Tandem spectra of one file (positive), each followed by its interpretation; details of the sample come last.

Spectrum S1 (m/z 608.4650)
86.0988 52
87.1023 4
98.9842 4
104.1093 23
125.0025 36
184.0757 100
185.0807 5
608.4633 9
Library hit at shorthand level: LPC 24:0 | C32H66NO7P | [M+H]+. Elutes at 233 s.

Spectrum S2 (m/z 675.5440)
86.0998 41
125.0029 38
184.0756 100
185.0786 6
The ion is C37H76N2O6P+. Elutes at 243 s.

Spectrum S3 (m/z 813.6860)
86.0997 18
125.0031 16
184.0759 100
[M+H]+ of SM 42:2;O2, C47H93N2O6P. Elutes at 258 s.

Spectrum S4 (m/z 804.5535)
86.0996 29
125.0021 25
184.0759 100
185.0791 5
Likely formula C46H78NO8P ([M+H]+, ion C46H79NO8P+). Likely class: Glycerophospholipids. Elutes at 286 s.

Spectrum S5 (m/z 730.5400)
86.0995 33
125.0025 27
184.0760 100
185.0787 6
The ion is C40H77NO8P+. Elutes at 289 s.

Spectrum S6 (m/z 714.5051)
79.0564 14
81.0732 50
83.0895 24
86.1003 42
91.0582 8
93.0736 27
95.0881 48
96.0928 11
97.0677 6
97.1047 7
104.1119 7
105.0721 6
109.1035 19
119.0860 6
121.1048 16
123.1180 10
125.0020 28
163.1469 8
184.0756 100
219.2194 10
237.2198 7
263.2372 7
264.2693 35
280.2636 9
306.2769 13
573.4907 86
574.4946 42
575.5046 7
The ion is C39H73NO8P+. Elutes at 291 s.

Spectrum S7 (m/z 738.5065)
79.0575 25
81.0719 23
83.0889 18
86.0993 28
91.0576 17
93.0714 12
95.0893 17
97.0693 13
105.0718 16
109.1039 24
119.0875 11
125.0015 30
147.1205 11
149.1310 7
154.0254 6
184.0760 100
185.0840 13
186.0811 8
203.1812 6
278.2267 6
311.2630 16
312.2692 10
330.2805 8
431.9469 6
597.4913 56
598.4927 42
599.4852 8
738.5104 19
The ion is C41H73NO8P+. Elutes at 291 s.

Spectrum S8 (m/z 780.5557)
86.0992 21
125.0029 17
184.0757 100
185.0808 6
Likely formula C44H78NO8P ([M+H]+, ion C44H79NO8P+). Elutes at 299 s.

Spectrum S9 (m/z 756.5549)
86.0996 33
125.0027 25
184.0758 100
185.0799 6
[M+H]+ of PC 34:3, C42H78NO8P. Elutes at 301 s.

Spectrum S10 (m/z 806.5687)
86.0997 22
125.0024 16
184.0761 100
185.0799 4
[M+H]+ of PC 38:6, C46H80NO8P. Elutes at 302 s.

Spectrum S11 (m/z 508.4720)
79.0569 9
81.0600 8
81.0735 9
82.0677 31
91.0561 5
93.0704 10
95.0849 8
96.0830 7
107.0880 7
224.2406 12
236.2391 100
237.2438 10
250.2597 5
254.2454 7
The ion is C32H62NO3+. Elutes at 306 s.

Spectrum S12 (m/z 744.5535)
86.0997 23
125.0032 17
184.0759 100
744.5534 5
Likely formula C41H78NO8P ([M+H]+, ion C41H79NO8P+). Elutes at 310 s.

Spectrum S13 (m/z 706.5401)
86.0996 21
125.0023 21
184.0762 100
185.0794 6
Likely formula C38H76NO8P ([M+H]+, ion C38H77NO8P+). Elutes at 312 s.

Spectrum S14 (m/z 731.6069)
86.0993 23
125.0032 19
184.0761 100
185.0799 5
The ion is C41H84N2O6P+. Elutes at 313 s.

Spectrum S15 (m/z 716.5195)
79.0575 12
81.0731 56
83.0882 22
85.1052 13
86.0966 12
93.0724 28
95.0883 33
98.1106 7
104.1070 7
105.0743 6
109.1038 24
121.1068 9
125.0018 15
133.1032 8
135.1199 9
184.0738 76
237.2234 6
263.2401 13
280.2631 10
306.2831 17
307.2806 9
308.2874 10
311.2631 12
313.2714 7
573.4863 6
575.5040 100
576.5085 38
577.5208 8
The ion is C39H75NO8P+. Elutes at 320 s.

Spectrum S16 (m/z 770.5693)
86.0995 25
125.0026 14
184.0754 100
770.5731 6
The ion is C43H81NO8P+. Elutes at 321 s.

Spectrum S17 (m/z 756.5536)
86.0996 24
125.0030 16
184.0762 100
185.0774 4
[M+H]+ of PC 34:3, C42H78NO8P. Elutes at 324 s.

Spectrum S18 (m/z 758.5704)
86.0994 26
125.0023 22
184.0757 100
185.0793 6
[M+H]+ of PC 34:2, C42H80NO8P. Elutes at 327 s.

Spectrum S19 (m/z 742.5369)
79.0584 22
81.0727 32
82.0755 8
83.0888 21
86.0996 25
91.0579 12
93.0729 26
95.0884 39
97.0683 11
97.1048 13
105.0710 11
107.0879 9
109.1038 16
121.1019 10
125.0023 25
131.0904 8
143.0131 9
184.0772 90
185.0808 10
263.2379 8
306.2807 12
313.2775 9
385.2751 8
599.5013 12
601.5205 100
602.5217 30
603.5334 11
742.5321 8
The ion is C41H77NO8P+. Elutes at 328 s.

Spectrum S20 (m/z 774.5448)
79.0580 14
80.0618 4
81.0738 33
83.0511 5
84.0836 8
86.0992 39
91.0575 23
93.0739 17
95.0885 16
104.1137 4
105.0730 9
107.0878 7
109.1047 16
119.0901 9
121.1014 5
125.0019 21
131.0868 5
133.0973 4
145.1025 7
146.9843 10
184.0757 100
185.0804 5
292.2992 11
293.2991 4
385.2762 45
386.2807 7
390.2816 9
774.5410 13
The ion is C45H77NO7P+. Elutes at 332 s.

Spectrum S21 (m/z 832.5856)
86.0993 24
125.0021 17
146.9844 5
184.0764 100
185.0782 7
Likely formula C48H82NO8P ([M+H]+, ion C48H83NO8P+). Likely class: Glycerophospholipids. Elutes at 335 s.

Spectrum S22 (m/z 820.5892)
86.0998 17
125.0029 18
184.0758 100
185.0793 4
Likely formula C47H82NO8P ([M+H]+, ion C47H83NO8P+). Elutes at 338 s.

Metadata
Species: Mus musculus
Instrument: maXis
Material: ear tissue
Data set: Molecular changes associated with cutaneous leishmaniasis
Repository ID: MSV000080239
